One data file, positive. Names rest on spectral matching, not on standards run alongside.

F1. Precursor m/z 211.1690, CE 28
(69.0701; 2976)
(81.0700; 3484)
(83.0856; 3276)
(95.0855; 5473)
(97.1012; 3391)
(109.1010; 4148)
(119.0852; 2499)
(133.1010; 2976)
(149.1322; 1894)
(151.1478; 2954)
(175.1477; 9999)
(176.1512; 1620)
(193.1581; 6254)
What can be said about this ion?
The ion is C13H23O2+. (p = 0.99).
Annotated peaks: 69.0701: C5H9+ | 81.0700: C6H9+ | 83.0856: C6H11+ | 95.0855: C7H11+ | 97.1012: C7H13+ | 109.1010: C8H13+ | 133.1010: C10H13+ (loss of C3H10O2) | 149.1322: C11H17+ (loss of C2H6O2) | 151.1478: C11H19+ (loss of C2H4O2) | 175.1477: C13H19+ (loss of 2 H2O) | 193.1581: C13H21O+ (loss of H2O)

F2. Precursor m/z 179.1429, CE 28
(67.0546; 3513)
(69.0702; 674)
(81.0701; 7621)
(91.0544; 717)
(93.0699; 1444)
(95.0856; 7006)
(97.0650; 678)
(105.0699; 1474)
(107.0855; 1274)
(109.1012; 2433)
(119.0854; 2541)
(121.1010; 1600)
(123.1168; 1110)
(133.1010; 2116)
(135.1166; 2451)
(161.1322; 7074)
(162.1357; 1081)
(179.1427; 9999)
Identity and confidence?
The ion is C12H19O+. Possibly formed in the source. (p = 1.00).
Annotated peaks: 67.0546: C5H7+ | 69.0702: C5H9+ | 81.0701: C6H9+ (loss of C6H10O) | 91.0544: C7H7+ (loss of C5H12O) | 93.0699: C7H9+ (loss of C5H10O) | 95.0856: C7H11+ (loss of C5H8O) | 97.0650: C6H9O+ (loss of C6H10) | 105.0699: C8H9+ (loss of C4H10O) | 107.0855: C8H11+ (loss of C4H8O) | 109.1012: C8H13+ (loss of C4H6O) | 119.0854: C9H11+ (loss of C3H8O) | 121.1010: C9H13+ (loss of C3H6O) | 123.1168: C9H15+ (loss of C3H4O) | 133.1010: C10H13+ (loss of C2H6O) | 135.1166: C10H15+ (loss of C2H4O) | 161.1322: C12H17+ (loss of H2O) | 179.1427: C12H19O+ precursor

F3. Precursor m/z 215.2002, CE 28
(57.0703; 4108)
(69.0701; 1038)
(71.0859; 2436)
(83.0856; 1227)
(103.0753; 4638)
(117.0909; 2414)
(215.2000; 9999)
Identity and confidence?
Ion C13H27O2+, likely [M+H]+ of C13H26O2; structure open. (p = 0.95).
Annotated peaks: 57.0703: C4H9+ | 69.0701: C5H9+ | 71.0859: C5H11+ | 83.0856: C6H11+ | 103.0753: C5H11O2+ | 117.0909: C6H13O2+ (loss of C7H14) | 215.2000: C13H27O2+ precursor
Candidates for C13H26O2 [M+H]+, with the chance of each: Methyl laurate, CCCCCCCCCCCC(=O)OC, p=34% | not listed, p=66%

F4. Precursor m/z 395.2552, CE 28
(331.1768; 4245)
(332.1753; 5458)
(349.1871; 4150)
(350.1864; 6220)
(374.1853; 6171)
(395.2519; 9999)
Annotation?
Unknown.

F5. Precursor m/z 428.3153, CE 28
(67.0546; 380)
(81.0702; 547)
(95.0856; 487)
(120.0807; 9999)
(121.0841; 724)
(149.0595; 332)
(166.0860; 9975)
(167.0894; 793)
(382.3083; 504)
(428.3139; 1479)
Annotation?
[M+H]+ of FA 18:2 amide of phenylalanine, C27H41NO3; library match, given at the level the spectrum supports. Double-bond position and branching are not determined. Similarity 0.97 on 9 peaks.
Annotated peaks: 67.0546: C5H7+ | 81.0702: C6H9+ | 95.0856: C7H11+ | 120.0807: C8H10N+ | 149.0595: C9H9O2+ | 166.0860: C9H12NO2+ | 428.3139: C27H42NO3+ precursor

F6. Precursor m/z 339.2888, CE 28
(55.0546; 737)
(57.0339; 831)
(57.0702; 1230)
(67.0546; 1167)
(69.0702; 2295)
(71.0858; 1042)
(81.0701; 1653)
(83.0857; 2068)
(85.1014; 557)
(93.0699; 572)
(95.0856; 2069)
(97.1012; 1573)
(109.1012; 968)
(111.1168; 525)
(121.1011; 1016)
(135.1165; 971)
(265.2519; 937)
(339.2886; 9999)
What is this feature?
The ion is C21H39O3+. Class: Glycerolipids. (p = 1.00).
Annotated peaks: 55.0546: C4H7+ | 57.0339: C3H5O+ | 57.0702: C4H9+ | 67.0546: C5H7+ | 69.0702: C5H9+ | 71.0858: C5H11+ | 81.0701: C6H9+ | 83.0857: C6H11+ | 85.1014: C6H13+ | 93.0699: C7H9+ | 95.0856: C7H11+ | 97.1012: C7H13+ | 109.1012: C8H13+ | 111.1168: C8H15+ | 121.1011: C9H13+ | 135.1165: C10H15+ | 265.2519: C18H33O+ (loss of C3H6O2) | 339.2886: C21H39O3+ precursor

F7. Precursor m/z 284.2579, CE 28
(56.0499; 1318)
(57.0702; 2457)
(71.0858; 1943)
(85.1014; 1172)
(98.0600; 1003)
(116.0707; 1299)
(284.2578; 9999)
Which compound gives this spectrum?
Ion C17H34NO2+, likely [M+H]+ of C17H33NO2; structure open. (p = 0.89).
Annotated peaks: 56.0499: C3H6N+ | 57.0702: C4H9+ | 71.0858: C5H11+ | 85.1014: C6H13+ | 98.0600: C5H8NO+ | 116.0707: C5H10NO2+ | 284.2578: C17H34NO2+ precursor

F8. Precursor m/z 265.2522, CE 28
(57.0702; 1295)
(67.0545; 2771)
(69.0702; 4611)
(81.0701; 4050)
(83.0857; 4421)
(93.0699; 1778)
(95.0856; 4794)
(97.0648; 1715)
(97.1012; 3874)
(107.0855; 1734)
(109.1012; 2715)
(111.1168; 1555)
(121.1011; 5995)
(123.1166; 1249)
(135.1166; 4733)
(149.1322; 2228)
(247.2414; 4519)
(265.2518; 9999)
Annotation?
The ion is C18H33O+. (p = 1.00).
Annotated peaks: 57.0702: C4H9+ | 67.0545: C5H7+ | 69.0702: C5H9+ | 81.0701: C6H9+ | 83.0857: C6H11+ | 93.0699: C7H9+ | 95.0856: C7H11+ | 97.0648: C6H9O+ | 97.1012: C7H13+ | 107.0855: C8H11+ | 109.1012: C8H13+ | 111.1168: C8H15+ | 121.1011: C9H13+ | 123.1166: C9H15+ | 135.1166: C10H15+ | 149.1322: C11H17+ | 247.2414: C18H31+ (loss of H2O) | 265.2518: C18H33O+ precursor
